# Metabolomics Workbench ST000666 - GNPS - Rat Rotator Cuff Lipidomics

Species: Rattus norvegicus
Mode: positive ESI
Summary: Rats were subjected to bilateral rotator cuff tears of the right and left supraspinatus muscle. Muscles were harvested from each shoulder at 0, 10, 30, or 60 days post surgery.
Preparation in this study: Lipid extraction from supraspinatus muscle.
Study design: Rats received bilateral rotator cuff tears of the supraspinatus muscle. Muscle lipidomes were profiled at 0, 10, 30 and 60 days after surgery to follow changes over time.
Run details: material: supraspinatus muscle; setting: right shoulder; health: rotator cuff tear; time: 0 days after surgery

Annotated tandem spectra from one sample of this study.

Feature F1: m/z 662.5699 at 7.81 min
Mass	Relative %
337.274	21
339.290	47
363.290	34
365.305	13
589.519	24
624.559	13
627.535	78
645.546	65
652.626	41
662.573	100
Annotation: [M+NH4]+ of DG 38:4, C41H72O5 (rule-based lipid annotation).
Peaks: 337.274 C21H37O3+; 339.290 C21H39O3+; 363.290 C23H39O3+; 365.305 C23H41O3+; 589.519 C38H69O4+; 624.559 C38H74NO5+; 627.535 C41H71O4+; 645.546 C41H73O5+; 662.573 C41H76NO5+ precursor

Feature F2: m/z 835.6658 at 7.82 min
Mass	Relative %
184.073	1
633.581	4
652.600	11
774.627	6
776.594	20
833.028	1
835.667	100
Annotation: [M+Na]+ of SM 42:2;O2, C47H93N2O6P. Confidence 0.93.
Peaks: 776.594 C44H84NNaO6P+; 835.667 C47H93N2NaO6P+ precursor

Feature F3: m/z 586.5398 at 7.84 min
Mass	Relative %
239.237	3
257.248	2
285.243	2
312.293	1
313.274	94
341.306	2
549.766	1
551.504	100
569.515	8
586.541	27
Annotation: Lipid: DG 16:0_16:0 (C35H68O5, [M+NH4]+). The spectrum gives chain length, not branching or attachment site.
Peaks: 313.274 C19H37O3+; 551.504 C35H67O4+; 569.515 C35H69O5+; 586.541 C35H72NO5+ precursor

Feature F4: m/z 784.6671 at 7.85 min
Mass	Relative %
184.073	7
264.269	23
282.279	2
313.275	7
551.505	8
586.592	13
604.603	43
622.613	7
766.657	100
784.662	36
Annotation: C46H90NO8+; most likely C46H89NO8 as [M+H]+. No structure assigned. Class: Sphingolipids. Confidence 1.00.
Peaks: 264.269 C18H34N+; 313.275 C19H37O3+; 551.505 C35H67O4+; 586.592 C40H76NO+; 604.603 C40H78NO2+; 622.613 C40H80NO3+; 766.657 C46H88NO7+; 784.662 C46H90NO8+ precursor

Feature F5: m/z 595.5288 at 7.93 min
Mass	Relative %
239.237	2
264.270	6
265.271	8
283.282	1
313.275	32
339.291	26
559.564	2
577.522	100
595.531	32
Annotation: Best ion formula, uncertain: C37H71O5+.
Peaks: 313.275 C19H37O3+; 339.291 C21H39O3+; 577.522 C37H69O4+; 595.531 C37H71O5+ precursor

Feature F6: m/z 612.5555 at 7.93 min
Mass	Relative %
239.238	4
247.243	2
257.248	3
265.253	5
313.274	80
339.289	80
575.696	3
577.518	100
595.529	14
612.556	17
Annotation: [M+NH4]+ of DG 16:0_18:1, C37H70O5 (rule-based lipid annotation).
Peaks: 239.238 C16H31O+; 265.253 C18H33O+; 313.274 C19H37O3+; 339.289 C21H39O3+; 577.518 C37H69O4+; 595.529 C37H71O5+; 612.556 C37H74NO5+ precursor

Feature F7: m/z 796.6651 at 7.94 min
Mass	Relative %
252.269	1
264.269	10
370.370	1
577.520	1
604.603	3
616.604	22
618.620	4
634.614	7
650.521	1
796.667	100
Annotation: Head-group and chain ions give hexosylceramide: HexCer 18:1;O2/23:1, C47H89NO8, [M+H]+. Double-bond positions are not determined.
Peaks: 252.269 C17H34N+; 264.269 C18H34N+; 370.370 C23H48NO2+; 577.520 C37H69O4+; 604.603 C40H78NO2+; 616.604 C41H78NO2+; 618.620 C41H80NO2+; 634.614 C41H80NO3+; 796.667 C47H90NO8+ precursor

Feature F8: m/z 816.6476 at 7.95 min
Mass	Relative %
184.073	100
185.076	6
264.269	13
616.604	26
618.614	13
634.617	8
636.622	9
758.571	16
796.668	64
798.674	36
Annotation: [M+H]+ of PC 38:1, C46H90NO8P (rule-based lipid annotation). Sum composition; the individual chains are not resolved.
Peaks: 184.073 C5H15NO4P+; 264.269 C18H34N+; 616.604 C41H78NO2+; 618.614 C41H80NO2+; 758.571 C42H81NO8P+

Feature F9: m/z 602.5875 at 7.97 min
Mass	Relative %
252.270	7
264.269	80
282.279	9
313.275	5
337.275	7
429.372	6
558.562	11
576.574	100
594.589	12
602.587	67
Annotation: ceramide; Cer 18:1;O2/22:1; C40H77NO3; [M+H-H2O]+.
Peaks: 264.269 C18H34N+; 282.279 C18H36NO+; 558.562 C38H72NO+; 576.574 C38H74NO2+; 602.587 C40H76NO2+ precursor

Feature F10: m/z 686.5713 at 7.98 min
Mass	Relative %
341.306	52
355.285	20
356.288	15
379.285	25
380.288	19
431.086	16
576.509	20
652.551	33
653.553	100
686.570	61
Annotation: Lipid: DG 18:0_22:6 (C43H72O5, [M+NH4]+).
Peaks: 341.306 C21H41O3+; 355.285 C21H39O4+; 379.285 C23H39O4+; 576.509 C37H68O4+•; 686.570 C43H76NO5+ precursor

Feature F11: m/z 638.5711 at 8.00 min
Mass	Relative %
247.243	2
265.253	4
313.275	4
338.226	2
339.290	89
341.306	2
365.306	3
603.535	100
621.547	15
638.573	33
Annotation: Head-group and chain ions give diacylglycerol: DG 18:1_18:1, C39H72O5, [M+NH4]+.
Peaks: 265.253 C18H33O+; 339.290 C21H39O3+; 603.535 C39H71O4+; 621.547 C39H73O5+; 638.573 C39H76NO5+ precursor

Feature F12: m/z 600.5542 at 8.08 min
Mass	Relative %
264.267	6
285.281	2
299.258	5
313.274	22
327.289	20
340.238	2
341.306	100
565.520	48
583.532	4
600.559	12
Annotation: DG 33:0, C36H70O5, [M+NH4]+; diacylglycerol by its class-specific fragments.
Peaks: 264.267 C18H34N+; 299.258 C18H35O3+; 313.274 C19H37O3+; 327.289 C20H39O3+; 341.306 C21H41O3+; 565.520 C36H69O4+; 600.559 C36H74NO5+ precursor

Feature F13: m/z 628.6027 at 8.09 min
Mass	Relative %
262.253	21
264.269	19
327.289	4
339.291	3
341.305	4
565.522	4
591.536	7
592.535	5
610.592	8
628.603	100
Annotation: The ion is C42H78NO2+. Confidence 0.94.
Peaks: 262.253 C18H32N+; 264.269 C18H34N+; 339.291 C24H37N+•; 341.305 C24H39N+•; 610.592 C42H76NO+; 628.603 C42H78NO2+ precursor

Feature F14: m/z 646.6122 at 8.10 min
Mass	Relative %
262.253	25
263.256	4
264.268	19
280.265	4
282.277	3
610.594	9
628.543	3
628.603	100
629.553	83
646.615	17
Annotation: C42H80NO3+; most likely C42H79NO3 as [M+H]+. No structure assigned. Class: Sphingolipids. Confidence 0.94.
Peaks: 262.253 C18H32N+; 264.268 C18H34N+; 610.594 C42H76NO+; 628.603 C42H78NO2+; 646.615 C42H80NO3+ precursor

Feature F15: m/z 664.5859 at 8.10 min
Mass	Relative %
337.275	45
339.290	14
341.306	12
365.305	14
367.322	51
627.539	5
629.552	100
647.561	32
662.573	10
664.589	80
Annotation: Lipid: DG 18:2_20:1 (C41H74O5, [M+NH4]+). Chain lengths come from the fragments; sn-positions and double-bond positions are open.
Peaks: 337.275 C21H37O3+; 339.290 C21H39O3+; 341.306 C21H41O3+; 365.305 C23H41O3+; 367.322 C23H43O3+; 629.552 C41H73O4+; 647.561 C41H75O5+; 664.589 C41H78NO5+ precursor

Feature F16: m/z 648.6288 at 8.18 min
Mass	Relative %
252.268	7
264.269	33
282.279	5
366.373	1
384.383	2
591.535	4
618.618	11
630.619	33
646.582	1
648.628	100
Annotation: Cer 18:1;O2/24:1, C42H81NO3, [M+H]+; ceramide by its class-specific fragments.
Peaks: 252.268 C17H34N+; 264.269 C18H34N+; 282.279 C18H36NO+; 384.383 C24H50NO2+; 618.618 C41H80NO2+; 630.619 C42H80NO2+; 648.628 C42H82NO3+ precursor

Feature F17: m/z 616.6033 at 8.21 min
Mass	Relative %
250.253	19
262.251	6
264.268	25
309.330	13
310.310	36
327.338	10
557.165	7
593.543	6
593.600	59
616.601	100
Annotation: Formula only (level 4): ion C41H78NO2+; adduct uncertain.
Peaks: 250.253 C17H32N+; 262.251 C18H32N+; 264.268 C18H34N+; 310.310 C20H40NO+; 616.601 C41H78NO2+ precursor

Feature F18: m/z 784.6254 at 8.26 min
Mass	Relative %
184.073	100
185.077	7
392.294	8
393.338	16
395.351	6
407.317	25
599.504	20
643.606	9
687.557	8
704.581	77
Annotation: Precursor ion composition C45H87NO7P+; no structure assigned.
Peaks: 184.073 C5H15NO4P+; 395.351 C25H47O3+

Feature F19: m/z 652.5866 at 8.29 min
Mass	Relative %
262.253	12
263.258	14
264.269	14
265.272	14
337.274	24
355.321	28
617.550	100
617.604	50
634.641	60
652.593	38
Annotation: Fragments are those of a diacylglycerol. Mass fits DG 18:2_19:0, C40H74O5, as [M+NH4]+. Double-bond positions are not determined.
Peaks: 262.253 C18H32N+; 264.269 C18H34N+; 337.274 C21H37O3+; 355.321 C22H43O3+; 617.550 C40H73O4+; 652.593 C40H78NO5+ precursor

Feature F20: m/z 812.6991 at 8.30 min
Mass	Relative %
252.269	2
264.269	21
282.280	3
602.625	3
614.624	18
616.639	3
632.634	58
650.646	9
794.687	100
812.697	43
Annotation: C48H94NO8+; most likely C48H93NO8 as [M+H]+. No structure assigned. Class: Sphingolipids. Confidence 1.00.
Peaks: 264.269 C18H34N+; 614.624 C42H80NO+; 632.634 C42H82NO2+; 650.646 C42H84NO3+; 794.687 C48H92NO7+; 812.697 C48H94NO8+ precursor

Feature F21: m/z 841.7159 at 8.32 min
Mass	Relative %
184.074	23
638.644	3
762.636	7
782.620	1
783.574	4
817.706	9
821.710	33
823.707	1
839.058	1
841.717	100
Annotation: Level 3: SM 44:2;O2 | C49H97N2O6P | [M+H]+. Sum composition; the individual chains are not resolved.
Peaks: 184.074 C5H15NO4P+; 638.644 C41H84NO3+; 762.636 C46H87N2O4P+•; 841.717 C49H98N2O6P+ precursor

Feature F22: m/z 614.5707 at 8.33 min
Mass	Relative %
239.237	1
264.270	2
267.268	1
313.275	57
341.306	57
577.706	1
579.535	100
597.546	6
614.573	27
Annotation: diacylglycerol; DG 16:0_18:0; C37H72O5; [M+NH4]+.
Peaks: 313.275 C19H37O3+; 341.306 C21H41O3+; 579.535 C37H71O4+; 597.546 C37H73O5+; 614.573 C37H76NO5+ precursor

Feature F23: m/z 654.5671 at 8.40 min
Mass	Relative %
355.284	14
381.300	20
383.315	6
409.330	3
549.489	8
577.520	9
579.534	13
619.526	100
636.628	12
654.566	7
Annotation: Best ion formula, uncertain: C39H76NO6+.
Peaks: 355.284 C21H39O4+; 381.300 C23H41O4+; 383.315 C23H43O4+; 549.489 C35H65O4+; 577.520 C37H69O4+; 579.534 C37H71O4+; 619.526 C39H71O5+; 654.566 C39H76NO6+ precursor

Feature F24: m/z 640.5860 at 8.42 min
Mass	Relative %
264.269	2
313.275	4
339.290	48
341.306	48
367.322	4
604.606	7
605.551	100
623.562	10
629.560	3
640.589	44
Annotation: diacylglycerol; DG 18:0_18:1; C39H74O5; [M+NH4]+.
Peaks: 339.290 C21H39O3+; 341.306 C21H41O3+; 605.551 C39H73O4+; 623.562 C39H75O5+; 640.589 C39H78NO5+ precursor

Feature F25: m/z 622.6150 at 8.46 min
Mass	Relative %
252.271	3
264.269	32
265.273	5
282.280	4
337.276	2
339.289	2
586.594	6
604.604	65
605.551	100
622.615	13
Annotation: Head-group and chain ions give ceramide: Cer 18:1;O2/22:0, C40H79NO3, [M+H]+.
Peaks: 264.269 C18H34N+; 586.594 C40H76NO+; 604.604 C40H78NO2+; 622.615 C40H80NO3+ precursor

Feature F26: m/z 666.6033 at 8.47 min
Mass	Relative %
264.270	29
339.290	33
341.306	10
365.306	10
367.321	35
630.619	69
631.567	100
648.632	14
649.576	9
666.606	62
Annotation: The ion is C41H80NO5+. Class: Glycerolipids. Confidence 0.99.
Peaks: 264.270 C18H34N+; 339.290 C21H39O3+; 341.306 C21H41O3+; 365.306 C23H41O3+; 367.321 C23H43O3+; 631.567 C41H75O4+; 649.576 C41H77O5+; 666.606 C41H80NO5+ precursor

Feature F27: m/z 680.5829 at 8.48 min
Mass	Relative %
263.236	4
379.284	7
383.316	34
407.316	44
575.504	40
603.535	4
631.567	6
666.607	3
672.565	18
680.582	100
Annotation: The ion is C41H78NO6+. Class: Glycerolipids. Confidence 1.00.
Peaks: 263.236 C18H31O+; 379.284 C23H39O4+; 383.316 C23H43O4+; 407.316 C25H43O4+; 575.504 C37H67O4+; 603.535 C39H71O4+; 680.582 C41H78NO6+ precursor

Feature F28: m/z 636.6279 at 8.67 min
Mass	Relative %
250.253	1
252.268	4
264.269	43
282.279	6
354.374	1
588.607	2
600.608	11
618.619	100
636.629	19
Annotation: ceramide; Cer 18:1;O2/23:0; C41H81NO3; [M+H]+.
Peaks: 264.269 C18H34N+; 282.279 C18H36NO+; 600.608 C41H78NO+; 618.619 C41H80NO2+; 636.629 C41H82NO3+ precursor

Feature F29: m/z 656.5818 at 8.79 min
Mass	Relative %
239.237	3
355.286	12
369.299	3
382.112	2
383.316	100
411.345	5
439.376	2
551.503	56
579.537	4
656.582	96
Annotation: The ion is C39H78NO6+. Class: Glycerolipids. Confidence 0.99.
Peaks: 355.286 C21H39O4+; 383.316 C23H43O4+; 411.345 C25H47O4+; 551.503 C35H67O4+; 656.582 C39H78NO6+ precursor

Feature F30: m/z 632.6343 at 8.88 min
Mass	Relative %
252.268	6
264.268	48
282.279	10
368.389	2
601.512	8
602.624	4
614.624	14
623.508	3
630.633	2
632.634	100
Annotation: The ion is C42H82NO2+. Class: Sphingolipids. Confidence 1.00.
Peaks: 252.268 C17H34N+; 264.268 C18H34N+; 282.279 C18H36NO+; 368.389 C24H50NO+; 602.624 C41H80NO+; 614.624 C42H80NO+; 632.634 C42H82NO2+ precursor

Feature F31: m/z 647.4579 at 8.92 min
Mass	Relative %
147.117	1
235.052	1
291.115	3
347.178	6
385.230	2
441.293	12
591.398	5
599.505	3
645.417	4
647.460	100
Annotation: C42H64O3P+; most likely C42H63O3P as [M+H]+. No structure assigned. Class: Benzene and substituted derivatives. Confidence 0.92.
Peaks: 147.117 C11H15+; 235.052 C12H12O3P+; 591.398 C38H56O3P+; 647.460 C42H64O3P+ precursor
Ranked candidates for C42H63O3P [M+H]+: Irgafos 168, CC(C)(C)c1ccc(OP(Oc2ccc(C(C)(C)C)cc2C(C)(C)C)Oc2ccc(C(C)(C)C)cc2C(C)(C)C)c(C(C)(C)C)c1 0.40; tris(3,5-ditert-butylphenyl) phosphite, CC(C)(C)c1cc(OP(Oc2cc(C(C)(C)C)cc(C(C)(C)C)c2)Oc2cc(C(C)(C)C)cc(C(C)(C)C)c2)cc(C(C)(C)C)c1 0.03; something else 0.57

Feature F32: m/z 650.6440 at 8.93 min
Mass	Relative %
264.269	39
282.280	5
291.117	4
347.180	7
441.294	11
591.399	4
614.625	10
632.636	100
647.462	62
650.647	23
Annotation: Head-group and chain ions give ceramide: Cer 18:1;O2/24:0, C42H83NO3, [M+H]+.
Peaks: 264.269 C18H34N+; 282.280 C18H36NO+; 614.625 C42H80NO+; 632.636 C42H82NO2+; 650.647 C42H84NO3+ precursor

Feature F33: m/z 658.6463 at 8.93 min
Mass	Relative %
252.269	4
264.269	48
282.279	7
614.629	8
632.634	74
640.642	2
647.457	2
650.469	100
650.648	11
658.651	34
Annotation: Formula only (level 4): ion C44H84NO2+; adduct uncertain.
Peaks: 264.269 C18H34N+; 282.279 C18H36NO+; 632.634 C42H82NO2+; 658.651 C44H84NO2+ precursor

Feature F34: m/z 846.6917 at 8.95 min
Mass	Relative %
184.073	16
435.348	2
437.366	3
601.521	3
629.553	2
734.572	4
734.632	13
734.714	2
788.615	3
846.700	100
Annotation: Fragments are those of a phosphatidylcholine. Mass fits PC 40:0, C48H96NO8P, as [M+H]+.
Peaks: 184.073 C5H15NO4P+; 435.348 C27H47O4+; 437.366 C30H47NO+•; 734.572 C40H81NO8P+; 788.615 C44H87NO8P+; 846.700 C48H97NO8P+ precursor

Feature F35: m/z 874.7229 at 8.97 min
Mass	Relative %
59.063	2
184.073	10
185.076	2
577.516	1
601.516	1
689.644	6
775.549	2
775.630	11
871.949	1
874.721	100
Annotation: PC 42:0, C50H100NO8P, [M+H]+; phosphatidylcholine by its class-specific fragments.
Peaks: 184.073 C5H15NO4P+; 577.516 C37H69O4+; 689.644 C45H85O4+; 874.721 C50H101NO8P+ precursor

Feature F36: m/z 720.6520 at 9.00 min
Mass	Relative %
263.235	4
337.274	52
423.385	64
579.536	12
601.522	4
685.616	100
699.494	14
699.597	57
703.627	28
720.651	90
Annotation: diacylglycerol; DG 18:2_24:1; C45H82O5; [M+NH4]+.
Peaks: 337.274 C21H37O3+; 423.385 C27H51O3+; 579.536 C37H71O4+; 685.616 C45H81O4+; 703.627 C45H83O5+; 720.651 C45H86NO5+ precursor

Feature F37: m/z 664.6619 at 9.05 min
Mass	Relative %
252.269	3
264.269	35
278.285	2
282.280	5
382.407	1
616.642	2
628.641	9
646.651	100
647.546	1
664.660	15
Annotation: Fragments are those of a ceramide. Mass fits Cer 18:1;O2/25:0, C43H85NO3, as [M+H]+.
Peaks: 264.269 C18H34N+; 282.280 C18H36NO+; 628.641 C43H82NO+; 646.651 C43H84NO2+; 664.660 C43H86NO3+ precursor

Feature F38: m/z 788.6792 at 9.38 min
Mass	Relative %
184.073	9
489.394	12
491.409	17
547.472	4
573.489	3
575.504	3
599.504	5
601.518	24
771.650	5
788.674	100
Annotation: [M+NH4]+ of TG 46:4, C49H86O6 (rule-based lipid annotation).
Peaks: 489.394 C31H53O4+; 491.409 C31H55O4+; 547.472 C35H63O4+; 573.489 C37H65O4+; 575.504 C37H67O4+; 599.504 C39H67O4+; 601.518 C39H69O4+; 771.650 C49H87O6+; 788.674 C49H90NO6+ precursor
